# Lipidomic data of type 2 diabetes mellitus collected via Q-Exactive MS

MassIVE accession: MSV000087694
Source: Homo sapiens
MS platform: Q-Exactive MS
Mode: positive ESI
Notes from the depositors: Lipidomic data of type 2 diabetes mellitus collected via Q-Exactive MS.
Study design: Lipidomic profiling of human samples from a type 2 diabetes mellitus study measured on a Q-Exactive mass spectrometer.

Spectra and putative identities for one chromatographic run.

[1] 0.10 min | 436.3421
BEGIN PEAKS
57.0707: 8% = C4H9+
71.0861: 20% = C5H11+
73.0290: 5% = C3H5O2+
89.0601: 6%
92.0233: 11%
98.1088: 5%
149.0232: 100% = C8H5O3+
167.0332: 16%
229.2908: 4%
237.0181: 4%
294.9365: 4%
391.3425: 6%
END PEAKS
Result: Likely formula C26H42O4 ([M+NH4]+, ion C26H46NO4+). Class: Benzene and substituted derivatives.
Candidates for C26H42O4 [M+NH4]+, with the chance of each: Dinonyl phthalate, CCCCCCCCCOC(=O)c1ccccc1C(=O)OCCCCCCCCC 0.11 | Octyl decyl phthalate, CCCCCCCCCCOC(=O)c1ccccc1C(=O)OCCCCCCCC 0.05 | 1-O-heptyl 2-O-undecyl benzene-1,2-dicarboxylate, CCCCCCCCCCCOC(=O)c1ccccc1C(=O)OCCCCCCC 0.04 | bis(2-ethylheptyl) benzene-1,2-dicarboxylate, CCCCCC(CC)COC(=O)c1ccccc1C(=O)OCC(CC)CCCCC 0.03 | something else 0.77

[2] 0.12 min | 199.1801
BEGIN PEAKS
72.0449: 8% = C3H6NO+ (loss of C8H17N)
74.0970: 100% = C4H12N+ (loss of C7H11NO)
83.0860: 5% = C6H11+ (loss of C5H12N2O)
98.0967: 29% = C6H12N+ (loss of C5H11NO)
98.9755: 22%
100.0760: 32% = C5H10NO+ (loss of C6H13N)
116.9862: 17%
134.9966: 4%
199.1803: 44% = C11H23N2O+ (precursor)
END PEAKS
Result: Likely formula C11H22N2O ([M+H]+, ion C11H23N2O+).
Candidates for C11H22N2O [M+H]+, with the chance of each: 3-cyclohexyl-1,1-diethylurea, CCN(CC)C(=O)NC1CCCCC1 0.14 | something else 0.86

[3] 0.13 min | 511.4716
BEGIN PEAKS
57.0707: 78% = C4H9+
71.0862: 100% = C5H11+
73.0291: 8% = C3H5O2+
83.0495: 6% = C5H7O+
85.1018: 58% = C6H13+
89.0599: 10%
92.0225: 24%
101.0600: 40% = C5H9O2+
111.0443: 42% = C6H7O2+
129.0546: 45% = C6H9O3+
141.9186: 5%
147.0652: 22% = C6H11O4+
206.8196: 5%
219.7508: 5%
311.2574: 26%
329.2675: 6%
END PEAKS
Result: Composition C32H63O4+; not identified further. Class: Fatty Acyls.

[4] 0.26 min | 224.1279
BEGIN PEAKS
58.0659: 12% = C3H8N+ (loss of C9H10O3)
60.0814: 6% = C3H10N+ (loss of C9H8O3)
79.0547: 11% = C6H7+ (loss of C6H11NO3)
91.0545: 6% = C7H7+ (loss of C5H11NO3)
92.0205: 5%
93.0703: 39% = C7H9+ (loss of C5H9NO3)
98.9843: 5%
119.0491: 2% = C8H7O+ (loss of C4H11NO2)
121.0650: 24% = C8H9O+ (loss of C4H9NO2)
165.0544: 40% = C9H9O3+ (loss of C3H9N)
224.1276: 100% = C12H18NO3+ (precursor)
END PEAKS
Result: Composition C12H18NO3+; not identified further.
Candidates for C12H18NO3 [M]+, with the chance of each: tyrosine betaine, C[N+](C)(C)C(Cc1ccc(O)cc1)C(=O)O 0.10 | C[N+](C)(C)CC(OC(=O)O)c1ccccc1 (in silico) 0.05 | something else 0.85

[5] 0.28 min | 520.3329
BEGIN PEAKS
87.0443: 8% = C4H7O2+
89.0602: 100% = C4H9O2+
92.0192: 8%
133.0861: 45% = C6H13O3+
177.1123: 19% = C8H17O4+
214.2107: 4%
270.0898: 4%
290.6790: 5%
310.3071: 5%
503.3044: 57%
520.3326: 20% = C22H50NO12+ (precursor)
END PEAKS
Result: undecaethylene glycol, OCCOCCOCCOCCOCCOCCOCCOCCOCCOCCOCCO or a close isomer (C22H46O12, [M+NH4]+). Class: Organooxygen compounds.
Candidates for C22H46O12 [M+NH4]+, with the chance of each: undecaethylene glycol, OCCOCCOCCOCCOCCOCCOCCOCCOCCOCCOCCO 0.46 | something else 0.54

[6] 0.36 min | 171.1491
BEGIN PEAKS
55.0549: 3% = C4H7+ (loss of C5H12N2O)
70.0657: 6% = C4H8N+ (loss of C5H11NO)
72.0450: 54% = C3H6NO+ (loss of C6H13N)
83.0861: 16% = C6H11+ (loss of C3H8N2O)
89.0714: 71% = C3H9N2O+ (loss of C6H10)
111.0919: 14% = C6H11N2+ (loss of C3H8O)
148.9770: 5%
171.1489: 100% = C9H19N2O+ (precursor)
END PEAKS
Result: Likely formula C9H18N2O ([M+H]+, ion C9H19N2O+).
Candidates for C9H18N2O [M+H]+, with the chance of each: 3-Cyclohexyl-1,1-dimethylurea, CN(C)C(=O)NC1CCCCC1 0.28 | something else 0.72

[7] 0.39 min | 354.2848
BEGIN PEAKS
59.0499: 21% = C3H7O+
87.0446: 10% = C4H7O2+
103.0757: 100% = C5H11O2+
119.0704: 4% = C5H11O3+
175.1327: 7% = C9H19O3+ (loss of C8H21NO3)
END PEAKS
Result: Likely formula C17H36O6 ([M+NH4]+, ion C17H40NO6+). Class: Organooxygen compounds.
Candidates for C17H36O6 [M+NH4]+, with the chance of each: CCCCOCCOCCOCOCCOCCOCCCC 0.42 | something else 0.58

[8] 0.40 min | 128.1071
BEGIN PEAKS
70.0658: 100% = C4H8N+ (loss of C3H6O)
84.0812: 5% = C5H10N+ (loss of C2H4O)
88.0762: 7% = C4H10NO+ (loss of C3H4)
128.1070: 55% = C7H14NO+ (precursor)
END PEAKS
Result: Composition C7H14NO+; not identified further.

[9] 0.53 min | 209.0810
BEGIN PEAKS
84.9603: 14%
149.0232: 100% = C8H5O3+ (loss of C3H8O)
149.0589: 12%
END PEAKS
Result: Likely formula C11H12O4 ([M+H]+, ion C11H13O4+).
Candidates for C11H12O4 [M+H]+, with the chance of each: 2-propoxycarbonylbenzoic acid, CCCOC(=O)c1ccccc1C(=O)O 0.11 | something else 0.89

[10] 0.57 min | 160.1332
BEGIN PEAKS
58.0658: 6% = C3H8N+ (loss of C5H10O2)
72.0450: 20% = C3H6NO+ (loss of C5H12O)
72.0814: 5% = C4H10N+ (loss of C4H8O2)
84.0813: 90% = C5H10N+ (loss of C3H8O2)
98.9846: 6%
142.1226: 100% = C8H16NO+ (loss of H2O)
END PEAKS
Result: Composition C8H18NO2+; not identified further.

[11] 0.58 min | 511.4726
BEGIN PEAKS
57.0707: 80% = C4H9+
63.9913: 4%
71.0862: 100% = C5H11+
85.1017: 51% = C6H13+
89.0600: 7%
101.0600: 23% = C5H9O2+
111.0444: 39% = C6H7O2+
129.0547: 40% = C6H9O3+
147.0641: 14%
311.2578: 21%
345.9552: 7%
381.7430: 5%
422.6521: 6%
469.3318: 6%
470.3297: 7%
END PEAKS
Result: Composition C32H63O4+; not identified further. Class: Fatty Acyls.

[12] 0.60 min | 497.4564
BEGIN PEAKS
55.0550: 8% = C4H7+
57.0706: 85% = C4H9+
71.0862: 100% = C5H11+
73.0291: 12% = C3H5O2+
83.0495: 7% = C5H7O+
85.1017: 51% = C6H13+
87.0785: 6%
88.0801: 6%
89.0604: 8%
92.0189: 19%
92.0249: 13%
99.1171: 10% = C7H15+
101.0601: 43% = C5H9O2+
111.0444: 36% = C6H7O2+
113.1330: 7% = C8H17+
129.0546: 48% = C6H9O3+
147.0653: 23% = C6H11O4+
186.8861: 5%
236.0599: 5%
267.8099: 6%
297.2423: 12%
449.4575: 6%
END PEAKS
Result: Composition C31H61O4+; not identified further. Class: Fatty Acyls.

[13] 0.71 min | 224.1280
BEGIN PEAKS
58.0659: 10% = C3H8N+ (loss of C9H10O3)
60.0814: 6% = C3H10N+ (loss of C9H8O3)
79.0548: 11% = C6H7+ (loss of C6H11NO3)
91.0548: 7% = C7H7+ (loss of C5H11NO3)
93.0703: 43% = C7H9+ (loss of C5H9NO3)
121.0648: 24% = C8H9O+ (loss of C4H9NO2)
165.0545: 49% = C9H9O3+ (loss of C3H9N)
224.1278: 100% = C12H18NO3+ (precursor)
END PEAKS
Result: Composition C12H18NO3+; not identified further.
Candidates for C12H18NO3 [M]+, with the chance of each: tyrosine betaine, C[N+](C)(C)C(Cc1ccc(O)cc1)C(=O)O 0.10 | C[N+](C)(C)CC(OC(=O)O)c1ccccc1 (in silico) 0.05 | something else 0.85

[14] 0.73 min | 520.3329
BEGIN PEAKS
87.0447: 5% = C4H7O2+
89.0602: 100% = C4H9O2+
92.0190: 6%
92.0242: 5%
133.0858: 39% = C6H13O3+
177.1120: 22% = C8H17O4+
230.7710: 4%
254.1154: 5%
270.1703: 5% = C14H24NO4+
351.7994: 4%
496.2730: 5%
503.3062: 44% = C22H47O12+ (loss of NH3)
504.3044: 5% = C21H46NO12+ (loss of CH4)
520.3350: 18% = C22H50NO12+ (precursor)
END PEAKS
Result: undecaethylene glycol, OCCOCCOCCOCCOCCOCCOCCOCCOCCOCCOCCO or a close isomer (C22H46O12, [M+NH4]+). Class: Organooxygen compounds.
Candidates for C22H46O12 [M+NH4]+, with the chance of each: undecaethylene glycol, OCCOCCOCCOCCOCCOCCOCCOCCOCCOCCOCCO 0.46 | something else 0.54

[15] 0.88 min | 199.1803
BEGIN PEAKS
74.0970: 100% = C4H12N+ (loss of C7H11NO)
92.0198: 6%
98.0968: 24% = C6H12N+ (loss of C5H11NO)
98.9759: 26%
100.0761: 29% = C5H10NO+ (loss of C6H13N)
116.9861: 11%
199.1804: 48% = C11H23N2O+ (precursor)
END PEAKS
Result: Likely formula C11H22N2O ([M+H]+, ion C11H23N2O+).
Candidates for C11H22N2O [M+H]+, with the chance of each: 3-cyclohexyl-1,1-diethylurea, CCN(CC)C(=O)NC1CCCCC1 0.14 | something else 0.86

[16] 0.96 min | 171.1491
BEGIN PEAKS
55.0550: 4% = C4H7+ (loss of C5H12N2O)
70.0658: 5% = C4H8N+ (loss of C5H11NO)
72.0451: 48% = C3H6NO+ (loss of C6H13N)
83.0861: 16% = C6H11+ (loss of C3H8N2O)
89.0714: 68% = C3H9N2O+ (loss of C6H10)
111.0920: 13% = C6H11N2+ (loss of C3H8O)
112.1122: 3% = C7H14N+ (loss of C2H5NO)
148.9773: 8%
171.1490: 100% = C9H19N2O+ (precursor)
END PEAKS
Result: Likely formula C9H18N2O ([M+H]+, ion C9H19N2O+).
Candidates for C9H18N2O [M+H]+, with the chance of each: 3-Cyclohexyl-1,1-dimethylurea, CN(C)C(=O)NC1CCCCC1 0.28 | something else 0.72

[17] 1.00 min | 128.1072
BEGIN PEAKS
69.0340: 4% = C4H5O+ (loss of C3H9N)
70.0658: 100% = C4H8N+ (loss of C3H6O)
84.0813: 5% = C5H10N+ (loss of C2H4O)
88.0761: 4% = C4H10NO+ (loss of C3H4)
111.0919: 4%
128.1070: 59% = C7H14NO+ (precursor)
END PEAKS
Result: Composition C7H14NO+; not identified further.

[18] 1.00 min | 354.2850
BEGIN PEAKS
59.0499: 19% = C3H7O+
87.0446: 11% = C4H7O2+
103.0757: 100% = C5H11O2+
163.1326: 4% = C8H19O3+ (loss of C9H21NO3)
175.1329: 7% = C9H19O3+ (loss of C8H21NO3)
END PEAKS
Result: Likely formula C17H36O6 ([M+NH4]+, ion C17H40NO6+). Class: Organooxygen compounds.
Candidates for C17H36O6 [M+NH4]+, with the chance of each: CCCCOCCOCCOCOCCOCCOCCCC 0.42 | something else 0.58

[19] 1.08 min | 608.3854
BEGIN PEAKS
73.9210: 6%
87.0445: 9% = C4H7O2+
89.0602: 100% = C4H9O2+
133.0859: 40% = C6H13O3+
177.1116: 11%
327.2353: 8%
492.1941: 7%
591.3573: 28%
608.3846: 21% = C26H58NO14+ (precursor)
END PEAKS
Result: HO-PEG13-OH, OCCOCCOCCOCCOCCOCCOCCOCCOCCOCCOCCOCCOCCO or a close isomer (C26H54O14, [M+NH4]+). Class: Organooxygen compounds.
Candidates for C26H54O14 [M+NH4]+, with the chance of each: HO-PEG13-OH, OCCOCCOCCOCCOCCOCCOCCOCCOCCOCCOCCOCCOCCO 0.47 | something else 0.53

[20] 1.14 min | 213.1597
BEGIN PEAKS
83.0861: 6% = C6H11+ (loss of C5H10N2O2)
88.0762: 100% = C4H10NO+ (loss of C7H11NO)
131.0813: 6% = C5H11N2O2+ (loss of C6H10)
157.0754: 5%
171.0907: 8%
213.1596: 32% = C11H21N2O2+ (precursor)
END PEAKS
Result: Likely formula C11H20N2O2 ([M+H]+, ion C11H21N2O2+).
Candidates for C11H20N2O2 [M+H]+, with the chance of each: N-cyclohexylmorpholine-4-carboxamide, O=C(NC1CCCCC1)N1CCOCC1 0.17 | something else 0.83

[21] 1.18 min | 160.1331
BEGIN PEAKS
72.0450: 21% = C3H6NO+ (loss of C5H12O)
84.0813: 92% = C5H10N+ (loss of C3H8O2)
142.1226: 100% = C8H16NO+ (loss of H2O)
143.1263: 5%
END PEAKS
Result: Composition C8H18NO2+; not identified further.

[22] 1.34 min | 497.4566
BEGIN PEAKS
55.0552: 6% = C4H7+
57.0707: 87% = C4H9+
65.9851: 5%
71.0862: 100% = C5H11+
73.0290: 9% = C3H5O2+
80.9486: 5%
85.1018: 90% = C6H13+
87.0445: 9% = C4H7O2+
89.0603: 11%
99.1172: 9% = C7H15+
101.0600: 35% = C5H9O2+
111.0443: 59% = C6H7O2+
113.1333: 8% = C8H17+
129.0547: 57% = C6H9O3+
147.0651: 28% = C6H11O4+
193.9699: 6%
297.2421: 10%
311.2588: 13% = C19H35O3+ (loss of C12H26O)
455.5261: 7%
END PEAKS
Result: Composition C31H61O4+; not identified further. Class: Fatty Acyls.

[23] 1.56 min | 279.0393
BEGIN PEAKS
57.0706: 8% = C4H9+
71.0498: 54% = C4H7O+
82.9898: 72%
83.0497: 69% = C5H7O+ (loss of C3H10KO5P)
97.0053: 100%
101.0601: 45% = C5H9O2+ (loss of C3H8KO4P)
117.0102: 16%
119.0704: 52% = C5H11O3+ (loss of C3H6KO3P)
135.0205: 25%
137.0807: 11%
147.0205: 6%
149.0233: 87%
153.0310: 20%
165.0311: 13%
167.0469: 8%
183.0416: 77%
197.0573: 43%
201.0522: 71%
215.0675: 49%
221.0194: 6%
229.0024: 21% = C7H11KO4P+ (loss of CH6O2)
279.0396: 18% = C8H17KO6P+ (precursor)
END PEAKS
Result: Composition C8H17KO6P+; not identified further. Another ion of the same compound would help confirm this.

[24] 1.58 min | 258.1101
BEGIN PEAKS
86.0970: 10% = C5H12N+ (loss of C3H9O6P)
104.1073: 100% = C5H14NO+ (loss of C3H7O5P)
124.9999: 13% = C2H6O4P+ (loss of C6H15NO2)
184.0730: 9% = C5H15NO4P+ (loss of C3H6O2)
258.1100: 23% = C8H21NO6P+ (precursor)
END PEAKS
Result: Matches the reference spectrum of Glycero-3-phosphocholine. Formula C8H21NO6P, ion [M]+, structure C[N+](C)(C)CCOP(=O)(O)OCC(O)CO. No standard was run, so an isomer is possible. (Lipids and lipid-like molecules / Glycerophospholipids)

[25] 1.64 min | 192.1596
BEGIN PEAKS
59.0499: 7% = C3H7O+ (loss of C6H15NO2)
98.0968: 30% = C6H12N+ (loss of C3H10O3)
116.1072: 11% = C6H14NO+ (loss of C3H8O2)
156.1382: 19% = C9H18NO+ (loss of 2 H2O)
174.1487: 77% = C9H20NO2+ (loss of H2O)
192.1594: 100% = C9H22NO3+ (precursor)
END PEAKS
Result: Triisopropanolamine, C9H21NO3, [M+H]+, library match (level 2). SMILES CC(O)CN(CC(C)O)CC(C)O
